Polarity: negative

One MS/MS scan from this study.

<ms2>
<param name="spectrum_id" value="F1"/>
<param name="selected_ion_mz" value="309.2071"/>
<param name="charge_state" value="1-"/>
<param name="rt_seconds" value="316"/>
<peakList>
<peak mass="113.097" height="37" assignment="C7H13O- (C11H16O3 lost)"/>
<peak mass="151.077" height="21" assignment="C9H11O2- (C9H18O2 lost)"/>
<peak mass="171.103" height="59" assignment="C9H15O3- (C9H14O lost)"/>
<peak mass="195.103" height="100" assignment="C11H15O3- (C7H14O lost)"/>
<peak mass="209.155" height="43" assignment="C13H21O2- (C5H8O2 lost)"/>
<peak mass="291.196" height="48" assignment="C18H27O3- (H2O lost)"/>
<peak mass="309.208" height="97" assignment="C18H29O4- precursor"/>
</peakList>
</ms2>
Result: Likely formula C18H30O4 ([M-H]-, ion C18H29O4-). Class: Fatty Acyls. Confidence 0.97.
